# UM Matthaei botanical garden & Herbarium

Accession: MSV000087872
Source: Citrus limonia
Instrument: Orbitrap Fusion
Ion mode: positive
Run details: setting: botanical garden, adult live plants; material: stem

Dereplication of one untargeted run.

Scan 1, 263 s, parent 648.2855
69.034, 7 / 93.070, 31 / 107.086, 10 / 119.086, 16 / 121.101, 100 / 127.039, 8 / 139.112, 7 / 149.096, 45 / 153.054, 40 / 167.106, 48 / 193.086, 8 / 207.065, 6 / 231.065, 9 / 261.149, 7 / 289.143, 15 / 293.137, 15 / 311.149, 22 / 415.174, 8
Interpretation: Ion C29H46NO15+, likely [M+NH4]+ of C29H42O15; structure open.
Peak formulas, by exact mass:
  311.149 C16H23O6+
  261.149 C16H21O3+
  231.065 C13H11O4+
  207.065 C11H11O4+
  193.086 C11H13O3+
  167.106 C10H15O2+
  153.054 C8H9O3+
  149.096 C10H13O+
  139.112 C9H15O+
  127.039 C6H7O3+
  121.101 C9H13+
  119.086 C9H11+
  107.086 C8H11+
  93.070 C7H9+
  69.034 C4H5O+

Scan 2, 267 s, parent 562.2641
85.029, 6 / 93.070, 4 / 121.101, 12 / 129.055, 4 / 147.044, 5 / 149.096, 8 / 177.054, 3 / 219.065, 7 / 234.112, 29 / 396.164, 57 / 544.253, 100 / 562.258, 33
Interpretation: Composition C29H40NO10+; not identified further. Likely class: Saccharolipids.
Peak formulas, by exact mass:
  544.253 C29H38NO9+ loss of H2O
  396.164 C19H26NO8+
  234.112 C13H16NO3+
  219.065 C12H11O4+
  149.096 C10H13O+
  147.044 C9H7O2+
  121.101 C9H13+
  85.029 C4H5O2+

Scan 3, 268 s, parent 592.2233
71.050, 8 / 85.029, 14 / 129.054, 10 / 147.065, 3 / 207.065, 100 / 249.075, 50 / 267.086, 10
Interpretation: Ion C25H38NO15+, likely [M+NH4]+ of C25H34O15; structure open. Likely class: Benzofurans.
Peak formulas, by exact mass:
  267.086 C13H15O6+
  249.075 C13H13O5+
  207.065 C11H11O4+
  129.054 C6H9O3+
  85.029 C4H5O2+
  71.050 C4H7O+

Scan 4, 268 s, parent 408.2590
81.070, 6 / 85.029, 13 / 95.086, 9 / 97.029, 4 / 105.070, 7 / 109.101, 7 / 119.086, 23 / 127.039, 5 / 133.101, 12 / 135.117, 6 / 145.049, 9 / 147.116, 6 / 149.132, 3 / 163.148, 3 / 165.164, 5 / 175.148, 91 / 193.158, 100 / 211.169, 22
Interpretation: Level 3: related to the [M+NH4]+ ion of Atractyloside A, CC(C)(OC1OC(CO)C(O)C(O)C1O)C1CCC(O)(CO)C2CC(=O)C(C)(O)C2C1, with -C2H2O2 (-58.0055 Da). Likely C19H34O8, observed as [M+NH4]+. Treat the relationship as a lead only.
Peak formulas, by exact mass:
  211.169 C13H23O2+
  193.158 C13H21O+
  175.148 C13H19+
  165.164 C12H21+
  163.148 C12H19+
  147.116 C11H15+
  135.117 C10H15+
  133.101 C10H13+
  119.086 C9H11+
  109.101 C8H13+
  105.070 C8H9+
  95.086 C7H11+
  85.029 C4H5O2+
  81.070 C6H9+

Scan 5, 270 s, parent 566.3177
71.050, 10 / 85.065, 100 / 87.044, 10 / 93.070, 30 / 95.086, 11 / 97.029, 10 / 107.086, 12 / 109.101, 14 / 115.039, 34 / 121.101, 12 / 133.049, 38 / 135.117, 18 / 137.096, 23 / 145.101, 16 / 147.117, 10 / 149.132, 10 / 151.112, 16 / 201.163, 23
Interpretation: Ion C26H48NO12+, likely [M+NH4]+ of C26H44O12; structure open.
Peak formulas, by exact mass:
  201.163 C15H21+
  151.112 C10H15O+
  149.132 C11H17+
  147.117 C11H15+
  145.101 C11H13+
  137.096 C9H13O+
  135.117 C10H15+
  133.049 C5H9O4+
  121.101 C9H13+
  115.039 C5H7O3+
  109.101 C8H13+
  107.086 C8H11+
  97.029 C5H5O2+
  95.086 C7H11+
  93.070 C7H9+
  87.044 C4H7O2+
  85.065 C5H9O+
  71.050 C4H7O+

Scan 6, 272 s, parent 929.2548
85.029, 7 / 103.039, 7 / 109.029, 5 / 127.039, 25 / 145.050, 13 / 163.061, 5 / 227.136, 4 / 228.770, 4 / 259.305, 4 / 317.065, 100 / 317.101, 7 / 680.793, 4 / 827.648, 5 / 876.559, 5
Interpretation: Composition C40H49O25+; not identified further.
Peak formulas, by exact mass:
  317.065 C16H13O7+
  163.061 C6H11O5+
  145.050 C6H9O4+
  127.039 C6H7O3+
  109.029 C6H5O2+
  103.039 C4H7O3+
  85.029 C4H5O2+

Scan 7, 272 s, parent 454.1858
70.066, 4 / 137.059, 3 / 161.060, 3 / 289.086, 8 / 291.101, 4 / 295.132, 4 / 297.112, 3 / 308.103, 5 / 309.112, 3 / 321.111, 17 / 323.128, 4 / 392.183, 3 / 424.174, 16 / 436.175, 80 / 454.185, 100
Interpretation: Composition C25H28NO7+; not identified further.
Peak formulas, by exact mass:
  454.185 precursor
  436.175 C25H26NO6+ loss of H2O
  323.128 C20H19O4+
  295.132 C19H19O3+
  289.086 C19H13O3+
  137.059 C8H9O2+
  70.066 C4H8N+

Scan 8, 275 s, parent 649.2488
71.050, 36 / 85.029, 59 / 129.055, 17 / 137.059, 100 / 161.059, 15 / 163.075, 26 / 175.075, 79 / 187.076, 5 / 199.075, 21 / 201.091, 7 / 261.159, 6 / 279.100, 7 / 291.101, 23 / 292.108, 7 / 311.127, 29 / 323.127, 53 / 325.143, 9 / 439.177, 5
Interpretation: Composition C32H41O14+; not identified further.
Peak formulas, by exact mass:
  439.177 C25H27O7+
  323.127 C20H19O4+
  201.091 C13H13O2+
  199.075 C13H11O2+
  187.076 C12H11O2+
  175.075 C11H11O2+
  163.075 C10H11O2+
  161.059 C10H9O2+
  137.059 C8H9O2+
  129.055 C6H9O3+
  85.029 C4H5O2+
  71.050 C4H7O+

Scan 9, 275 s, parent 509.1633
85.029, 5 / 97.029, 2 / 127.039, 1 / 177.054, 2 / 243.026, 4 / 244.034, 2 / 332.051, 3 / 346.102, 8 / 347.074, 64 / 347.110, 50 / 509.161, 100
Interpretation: Ion C22H30NaO12+, likely [M+Na]+ of C22H30O12; structure open.
Peak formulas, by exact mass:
  509.161 precursor
  347.110 C16H20NaO7+
  347.074 C15H16NaO8+
  346.102 C16H19NaO7+•
  243.026 C11H8NaO5+
  85.029 C4H5O2+

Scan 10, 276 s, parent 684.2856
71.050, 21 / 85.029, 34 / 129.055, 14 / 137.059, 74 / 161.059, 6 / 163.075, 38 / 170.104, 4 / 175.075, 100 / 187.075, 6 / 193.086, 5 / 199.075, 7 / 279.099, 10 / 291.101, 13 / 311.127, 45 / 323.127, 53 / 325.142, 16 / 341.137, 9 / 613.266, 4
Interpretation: Ion C32H46NO15+, likely [M+NH4]+ of C32H42O15; structure open. Likely class: 2-arylbenzofuran flavonoids.
Peak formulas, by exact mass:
  323.127 C20H19O4+
  311.127 C19H19O4+
  199.075 C13H11O2+
  193.086 C11H13O3+
  187.075 C12H11O2+
  175.075 C11H11O2+
  163.075 C10H11O2+
  161.059 C10H9O2+
  137.059 C8H9O2+
  129.055 C6H9O3+
  85.029 C4H5O2+
  71.050 C4H7O+
Chance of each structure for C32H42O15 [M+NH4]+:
  COc1cc(C2Oc3c(OC)cc(C=CCOC4OC(COC5OC(C)C(O)C(O)C5O)C(O)C(O)C4O)cc3C2CO)ccc1O (in silico) (0.06)
  COc1cc(C2Oc3c(OC)cc(C=CCOC4OC(CO)C(O)C(O)C4O)cc3C2COC2OC(C)C(O)C(O)C2O)ccc1O (in silico) (0.04)
  none of these (0.90)

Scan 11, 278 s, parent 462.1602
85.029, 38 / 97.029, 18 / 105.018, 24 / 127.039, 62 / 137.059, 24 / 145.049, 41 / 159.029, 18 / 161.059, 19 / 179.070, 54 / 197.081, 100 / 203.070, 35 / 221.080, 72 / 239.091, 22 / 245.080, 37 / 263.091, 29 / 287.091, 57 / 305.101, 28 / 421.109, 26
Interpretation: Ion C19H28NO12+, likely [M+NH4]+ of C19H24O12; structure open.
Peak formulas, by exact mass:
  287.091 C16H15O5+
  263.091 C14H15O5+
  245.080 C14H13O4+
  239.091 C12H15O5+
  221.080 C12H13O4+
  203.070 C12H11O3+
  197.081 C10H13O4+
  179.070 C10H11O3+
  161.059 C10H9O2+
  159.029 C6H7O5+
  145.049 C6H9O4+
  137.059 C8H9O2+
  127.039 C6H7O3+
  105.018 C3H5O4+
  97.029 C5H5O2+
  85.029 C4H5O2+

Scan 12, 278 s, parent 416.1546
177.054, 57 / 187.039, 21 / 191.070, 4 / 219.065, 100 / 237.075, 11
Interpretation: Ion C18H26NO10+, likely [M+NH4]+ of C18H22O10; structure open. Likely class: Organooxygen compounds.
Peak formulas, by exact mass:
  237.075 C12H13O5+
  219.065 C12H11O4+
  187.039 C11H7O3+
  177.054 C10H9O3+
Chance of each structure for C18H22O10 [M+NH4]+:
  Picraquassioside A, COc1c(CCC(=O)O)c(OC2OC(CO)C(O)C(O)C2O)cc2occc12 (0.09)
  COc1cc2occc2c(OC2OC(CO)C(O)C(O)C2O)c1CCC(=O)O (0.05)
  none of these (0.86)

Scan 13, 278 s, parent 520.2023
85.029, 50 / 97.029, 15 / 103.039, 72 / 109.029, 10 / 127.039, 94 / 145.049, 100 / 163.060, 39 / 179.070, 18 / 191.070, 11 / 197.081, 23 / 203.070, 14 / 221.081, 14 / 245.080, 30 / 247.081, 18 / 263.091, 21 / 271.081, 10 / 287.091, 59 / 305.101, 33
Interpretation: Ion C22H34NO13+, likely [M+NH4]+ of C22H30O13; structure open. Likely class: Saccharolipids.
Peak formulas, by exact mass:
  271.081 C12H15O7+
  263.091 C14H15O5+
  247.081 C10H15O7+
  245.080 C14H13O4+
  221.081 C12H13O4+
  203.070 C12H11O3+
  197.081 C10H13O4+
  191.070 C11H11O3+
  179.070 C10H11O3+
  163.060 C6H11O5+
  145.049 C6H9O4+
  127.039 C6H7O3+
  109.029 C6H5O2+
  103.039 C4H7O3+
  97.029 C5H5O2+
  85.029 C4H5O2+

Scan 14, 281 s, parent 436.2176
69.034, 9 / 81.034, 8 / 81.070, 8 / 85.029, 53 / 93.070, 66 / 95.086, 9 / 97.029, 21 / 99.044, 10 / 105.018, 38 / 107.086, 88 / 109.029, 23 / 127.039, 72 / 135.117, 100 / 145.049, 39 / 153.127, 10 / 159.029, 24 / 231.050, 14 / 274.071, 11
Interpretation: Ion C19H34NO10+, likely [M+NH4]+ of C19H30O10; structure open.
Peak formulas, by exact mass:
  231.050 C9H11O7+
  159.029 C6H7O5+
  153.127 C10H17O+
  145.049 C6H9O4+
  135.117 C10H15+
  127.039 C6H7O3+
  109.029 C6H5O2+
  107.086 C8H11+
  105.018 C3H5O4+
  99.044 C5H7O2+
  97.029 C5H5O2+
  95.086 C7H11+
  93.070 C7H9+
  85.029 C4H5O2+
  81.070 C6H9+
  81.034 C5H5O+
  69.034 C4H5O+
Chance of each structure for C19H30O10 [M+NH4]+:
  CC(C)C1=CC(OC2OC(COC(=O)CC(=O)O)C(O)C(O)C2O)C(C)(O)CC1 (0.11)
  CC(C)C1=C(OC2OC(COC(=O)CC(=O)O)C(O)C(O)C2O)CC(C)(O)CC1 (0.04)
  none of these (0.85)

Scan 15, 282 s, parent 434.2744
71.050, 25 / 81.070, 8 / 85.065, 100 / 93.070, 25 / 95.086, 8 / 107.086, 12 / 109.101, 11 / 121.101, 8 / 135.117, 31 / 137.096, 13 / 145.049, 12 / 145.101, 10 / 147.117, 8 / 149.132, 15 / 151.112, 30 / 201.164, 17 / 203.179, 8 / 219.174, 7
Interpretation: Ion C21H40NO8+, likely [M+NH4]+ of C21H36O8; structure open.
Peak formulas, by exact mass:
  219.174 C15H23O+
  203.179 C15H23+
  201.164 C15H21+
  151.112 C10H15O+
  149.132 C11H17+
  147.117 C11H15+
  145.101 C11H13+
  145.049 C6H9O4+
  137.096 C9H13O+
  135.117 C10H15+
  121.101 C9H13+
  109.101 C8H13+
  107.086 C8H11+
  95.086 C7H11+
  93.070 C7H9+
  85.065 C5H9O+
  81.070 C6H9+
  71.050 C4H7O+

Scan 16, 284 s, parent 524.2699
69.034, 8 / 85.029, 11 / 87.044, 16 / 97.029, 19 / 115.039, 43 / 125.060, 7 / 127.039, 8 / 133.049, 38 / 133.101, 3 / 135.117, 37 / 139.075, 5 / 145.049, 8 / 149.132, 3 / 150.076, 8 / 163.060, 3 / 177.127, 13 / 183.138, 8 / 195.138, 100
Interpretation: Ion C23H42NO12+, likely [M+NH4]+ of C23H38O12; structure open.
Peak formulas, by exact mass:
  195.138 C12H19O2+
  183.138 C11H19O2+
  177.127 C12H17O+
  150.076 C5H12NO4+
  145.049 C6H9O4+
  139.075 C8H11O2+
  135.117 C10H15+
  133.049 C5H9O4+
  127.039 C6H7O3+
  125.060 C7H9O2+
  115.039 C5H7O3+
  97.029 C5H5O2+
  87.044 C4H7O2+
  85.029 C4H5O2+
  69.034 C4H5O+
Chance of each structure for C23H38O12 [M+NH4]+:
  CCC=CCC1C(CC(=O)O)CCC1OC1OC(COC2OCC(O)(CO)C2O)C(O)C(O)C1O (in silico) (0.08)
  CCC=CCC1C(CC(=O)O)CCC1OC1OC(CO)C(O)C(O)C1OC1OCC(O)(CO)C1O (in silico) (0.04)
  none of these (0.88)

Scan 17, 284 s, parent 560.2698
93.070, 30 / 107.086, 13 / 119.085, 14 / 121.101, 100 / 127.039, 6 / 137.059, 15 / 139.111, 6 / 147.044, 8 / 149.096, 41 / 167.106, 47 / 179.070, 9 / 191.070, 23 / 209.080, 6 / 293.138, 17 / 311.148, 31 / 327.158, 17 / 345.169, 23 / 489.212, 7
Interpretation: Ion C26H42NO12+, likely [M+NH4]+ of C26H38O12; structure open.
Peak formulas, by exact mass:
  489.212 C26H33O9+ loss of H9NO3
  311.148 C16H23O6+
  293.138 C16H21O5+
  209.080 C11H13O4+
  191.070 C11H11O3+
  179.070 C10H11O3+
  167.106 C10H15O2+
  149.096 C10H13O+
  147.044 C9H7O2+
  139.111 C9H15O+
  137.059 C8H9O2+
  127.039 C6H7O3+
  121.101 C9H13+
  119.085 C9H11+
  107.086 C8H11+
  93.070 C7H9+
Chance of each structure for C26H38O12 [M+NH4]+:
  C=CC(C)(O)CCC=C(C)C(=O)OCC1OC(OCC(O)C(O)c2ccc(O)c(OC)c2)C(O)C(O)C1O (0.08)
  CC(=CCO)CCC=C(C)C(=O)OCC1OC(OC2OC=C(C(=O)O)C3CCC(C)(O)C23)C(O)C(O)C1O (0.04)
  none of these (0.88)

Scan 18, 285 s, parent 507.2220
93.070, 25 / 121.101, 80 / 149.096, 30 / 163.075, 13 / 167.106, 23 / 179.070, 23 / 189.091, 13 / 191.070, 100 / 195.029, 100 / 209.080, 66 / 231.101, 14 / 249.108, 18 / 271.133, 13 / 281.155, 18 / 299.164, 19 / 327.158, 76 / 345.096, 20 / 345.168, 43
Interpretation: Composition C26H35O10+; not identified further.
Peak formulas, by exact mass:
  299.164 C19H23O3+
  281.155 C19H21O2+
  271.133 C17H19O3+
  231.101 C14H15O3+
  209.080 C11H13O4+
  195.029 C9H7O5+
  191.070 C11H11O3+
  189.091 C12H13O2+
  179.070 C10H11O3+
  167.106 C10H15O2+
  163.075 C10H11O2+
  149.096 C10H13O+
  121.101 C9H13+
  93.070 C7H9+

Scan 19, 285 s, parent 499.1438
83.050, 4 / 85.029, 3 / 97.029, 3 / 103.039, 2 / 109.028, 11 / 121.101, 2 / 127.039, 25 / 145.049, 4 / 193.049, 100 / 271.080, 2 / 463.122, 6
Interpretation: Ion C22H27O13+, likely [M+H]+ of C22H26O13; structure open. Likely class: Coumarins and derivatives.
Peak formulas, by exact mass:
  193.049 C10H9O4+
  127.039 C6H7O3+
  109.028 C6H5O2+
  83.050 C5H7O+
Chance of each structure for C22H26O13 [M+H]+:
  COc1cc2ccc(=O)oc2cc1OC1OC(COC(=O)CC(C)(O)CC(=O)O)C(O)C(O)C1O (0.43)
  COc1cc2oc(=O)ccc2cc1OC1OC(COC(=O)CC(C)(O)CC(=O)O)C(O)C(O)C1O (in silico) (0.04)
  none of these (0.53)

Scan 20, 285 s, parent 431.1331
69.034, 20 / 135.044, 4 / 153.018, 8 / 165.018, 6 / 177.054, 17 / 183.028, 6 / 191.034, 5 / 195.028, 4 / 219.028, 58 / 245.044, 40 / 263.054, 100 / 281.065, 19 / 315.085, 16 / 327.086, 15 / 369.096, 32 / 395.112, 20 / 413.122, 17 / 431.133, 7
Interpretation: Composition C22H23O9+; not identified further. Likely class: Flavonoids.
Peak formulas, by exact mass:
  431.133 precursor
  413.122 C22H21O8+ loss of H2O
  395.112 C22H19O7+ loss of 2 H2O
  369.096 C20H17O7+ loss of C2H6O2
  327.086 C18H15O6+
  281.065 C13H13O7+
  263.054 C13H11O6+
  245.044 C13H9O5+
  219.028 C11H7O5+
  195.028 C9H7O5+
  191.034 C10H7O4+
  183.028 C8H7O5+
  177.054 C10H9O3+
  165.018 C8H5O4+
  153.018 C7H5O4+
  135.044 C8H7O2+
  69.034 C4H5O+

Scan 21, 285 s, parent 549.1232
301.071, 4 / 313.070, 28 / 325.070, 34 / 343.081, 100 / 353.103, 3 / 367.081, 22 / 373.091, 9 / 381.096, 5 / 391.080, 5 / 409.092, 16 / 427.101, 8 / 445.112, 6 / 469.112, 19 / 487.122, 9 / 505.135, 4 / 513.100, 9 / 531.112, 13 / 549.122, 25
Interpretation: Ion C25H25O14+, likely [M+H]+ of C25H24O14; structure open. Likely class: Flavonoids.
Peak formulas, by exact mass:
  549.122 precursor
  531.112 C25H23O13+ loss of H2O
  469.112 C24H21O10+ loss of CH4O4
  445.112 C22H21O10+
  427.101 C22H19O9+
  409.092 C22H17O8+
  391.080 C22H15O7+
  381.096 C21H17O7+
  367.081 C20H15O7+
  343.081 C18H15O7+
  325.070 C18H13O6+
  313.070 C17H13O6+
  301.071 C16H13O6+

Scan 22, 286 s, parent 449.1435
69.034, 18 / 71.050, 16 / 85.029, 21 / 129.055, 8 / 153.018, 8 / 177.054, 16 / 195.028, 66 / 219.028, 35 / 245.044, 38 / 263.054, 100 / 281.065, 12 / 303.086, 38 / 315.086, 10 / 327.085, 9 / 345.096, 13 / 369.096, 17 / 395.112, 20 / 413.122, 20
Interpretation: Composition C22H25O10+; not identified further. Likely class: Flavonoids.
Peak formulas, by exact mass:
  413.122 C22H21O8+ loss of 2 H2O
  395.112 C22H19O7+ loss of 3 H2O
  369.096 C20H17O7+ loss of C2H8O3
  345.096 C18H17O7+
  315.086 C17H15O6+
  303.086 C16H15O6+
  263.054 C13H11O6+
  245.044 C13H9O5+
  219.028 C11H7O5+
  195.028 C9H7O5+
  177.054 C10H9O3+
  153.018 C7H5O4+
  129.055 C6H9O3+
  85.029 C4H5O2+
  71.050 C4H7O+
  69.034 C4H5O+

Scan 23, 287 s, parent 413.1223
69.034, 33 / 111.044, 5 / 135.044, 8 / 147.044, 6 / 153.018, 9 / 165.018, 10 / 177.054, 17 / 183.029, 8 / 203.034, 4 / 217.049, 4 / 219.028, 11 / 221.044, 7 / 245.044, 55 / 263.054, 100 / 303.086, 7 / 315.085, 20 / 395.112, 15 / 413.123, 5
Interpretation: Composition C22H21O8+; not identified further.
Peak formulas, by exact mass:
  413.123 precursor
  395.112 C22H19O7+ loss of H2O
  263.054 C13H11O6+
  245.044 C13H9O5+
  221.044 C11H9O5+
  219.028 C11H7O5+
  203.034 C11H7O4+
  183.029 C8H7O5+
  177.054 C10H9O3+
  165.018 C8H5O4+
  153.018 C7H5O4+
  147.044 C9H7O2+
  135.044 C8H7O2+
  111.044 C6H7O2+
  69.034 C4H5O+

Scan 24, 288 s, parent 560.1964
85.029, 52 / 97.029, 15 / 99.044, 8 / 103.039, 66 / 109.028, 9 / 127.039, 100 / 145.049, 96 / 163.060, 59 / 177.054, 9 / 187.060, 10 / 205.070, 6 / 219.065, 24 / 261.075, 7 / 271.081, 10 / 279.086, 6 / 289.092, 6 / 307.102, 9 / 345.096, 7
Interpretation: Ion C24H34NO14+, likely [M+NH4]+ of C24H30O14; structure open. Likely class: Saccharolipids.
Peak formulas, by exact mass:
  307.102 C12H19O9+
  289.092 C12H17O8+
  279.086 C14H15O6+
  271.081 C12H15O7+
  261.075 C14H13O5+
  219.065 C12H11O4+
  205.070 C8H13O6+
  187.060 C8H11O5+
  177.054 C10H9O3+
  163.060 C6H11O5+
  145.049 C6H9O4+
  127.039 C6H7O3+
  109.028 C6H5O2+
  103.039 C4H7O3+
  99.044 C5H7O2+
  97.029 C5H5O2+
  85.029 C4H5O2+
Chance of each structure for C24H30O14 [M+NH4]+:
  COc1c(CCC(=O)O)c(OC2OC(COC(=O)CC(C)(O)CC(=O)O)C(O)C(O)C2O)cc2occc12 (0.18)
  COc1c(OC2OC(COC(=O)CC(C)(O)CC(=O)O)C(O)C(O)C2O)c(CCC(=O)O)cc2ccoc12 (in silico) (0.10)
  none of these (0.72)

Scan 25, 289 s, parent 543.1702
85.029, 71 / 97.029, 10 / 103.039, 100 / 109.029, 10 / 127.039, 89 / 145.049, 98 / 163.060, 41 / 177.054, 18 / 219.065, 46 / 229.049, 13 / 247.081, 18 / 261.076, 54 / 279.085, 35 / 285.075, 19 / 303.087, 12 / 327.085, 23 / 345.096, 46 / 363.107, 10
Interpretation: Ion C24H31O14+, likely [M+H]+ of C24H30O14; structure open.
Peak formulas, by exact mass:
  363.107 C18H19O8+
  345.096 C18H17O7+
  303.087 C16H15O6+
  285.075 C16H13O5+
  261.076 C14H13O5+
  247.081 C10H15O7+
  229.049 C13H9O4+
  219.065 C12H11O4+
  177.054 C10H9O3+
  163.060 C6H11O5+
  145.049 C6H9O4+
  127.039 C6H7O3+
  109.029 C6H5O2+
  103.039 C4H7O3+
  97.029 C5H5O2+
  85.029 C4H5O2+
Chance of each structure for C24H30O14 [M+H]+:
  COc1c(CCC(=O)O)c(OC2OC(COC(=O)CC(C)(O)CC(=O)O)C(O)C(O)C2O)cc2occc12 (0.14)
  none of these (0.86)

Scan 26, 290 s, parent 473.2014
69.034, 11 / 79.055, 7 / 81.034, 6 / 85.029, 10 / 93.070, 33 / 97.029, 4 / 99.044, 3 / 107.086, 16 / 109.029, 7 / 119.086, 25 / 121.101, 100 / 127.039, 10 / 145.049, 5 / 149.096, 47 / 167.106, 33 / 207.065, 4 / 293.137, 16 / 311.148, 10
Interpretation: Composition C22H33O11+; not identified further.
Peak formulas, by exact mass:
  311.148 C16H23O6+
  167.106 C10H15O2+
  149.096 C10H13O+
  145.049 C6H9O4+
  127.039 C6H7O3+
  121.101 C9H13+
  119.086 C9H11+
  109.029 C6H5O2+
  107.086 C8H11+
  97.029 C5H5O2+
  93.070 C7H9+
  85.029 C4H5O2+
  81.034 C5H5O+
  79.055 C6H7+
  69.034 C4H5O+

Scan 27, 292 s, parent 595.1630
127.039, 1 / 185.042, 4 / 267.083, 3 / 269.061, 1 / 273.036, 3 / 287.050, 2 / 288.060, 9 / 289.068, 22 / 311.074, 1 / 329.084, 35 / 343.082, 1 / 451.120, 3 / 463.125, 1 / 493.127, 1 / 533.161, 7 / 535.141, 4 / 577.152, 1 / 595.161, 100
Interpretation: Ion C25H32NaO15+, likely [M+Na]+ of C25H32O15; structure open. Likely class: Saccharolipids.
Peak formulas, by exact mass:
  595.161 precursor
  451.120 C19H24NaO11+
  329.084 C12H18NaO9+
  289.068 C13H14NaO6+
  273.036 C12H10NaO6+
  267.083 C11H16NaO6+
  185.042 C6H10NaO5+
Chance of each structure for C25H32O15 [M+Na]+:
  COc1c(CCC(=O)O)c(OC2OC(COC(=O)CC(C)(O)CC(=O)O)C(O)C(O)C2O)c(OC)c2occc12 (in silico) (0.11)
  none of these (0.89)

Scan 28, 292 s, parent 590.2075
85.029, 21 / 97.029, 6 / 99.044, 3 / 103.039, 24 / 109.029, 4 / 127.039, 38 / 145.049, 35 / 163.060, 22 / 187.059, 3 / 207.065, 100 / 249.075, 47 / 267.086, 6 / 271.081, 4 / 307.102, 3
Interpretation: Ion C25H36NO15+, likely [M+NH4]+ of C25H32O15; structure open. Likely class: Saccharolipids.
Peak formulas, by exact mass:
  249.075 C13H13O5+
  207.065 C11H11O4+
  163.060 C6H11O5+
  145.049 C6H9O4+
  127.039 C6H7O3+
  109.029 C6H5O2+
  103.039 C4H7O3+
  97.029 C5H5O2+
  85.029 C4H5O2+

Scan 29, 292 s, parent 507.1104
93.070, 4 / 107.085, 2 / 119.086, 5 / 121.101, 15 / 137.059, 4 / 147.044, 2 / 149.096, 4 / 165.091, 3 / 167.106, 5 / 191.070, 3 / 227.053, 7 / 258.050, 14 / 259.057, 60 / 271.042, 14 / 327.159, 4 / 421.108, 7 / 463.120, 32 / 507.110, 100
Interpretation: Ion C21H24NaO13+, likely [M+Na]+ of C21H24O13; structure open.
Peak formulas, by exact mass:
  507.110 precursor
  463.120 C20H24NaO11+ loss of CO2
  271.042 C9H12NaO8+
  259.057 C12H12NaO5+
  258.050 C12H11NaO5+•
  227.053 C8H12NaO6+
  191.070 C11H11O3+
  167.106 C10H15O2+
  165.091 C10H13O2+
  149.096 C10H13O+
  137.059 C8H9O2+
  121.101 C9H13+
  119.086 C9H11+
  93.070 C7H9+
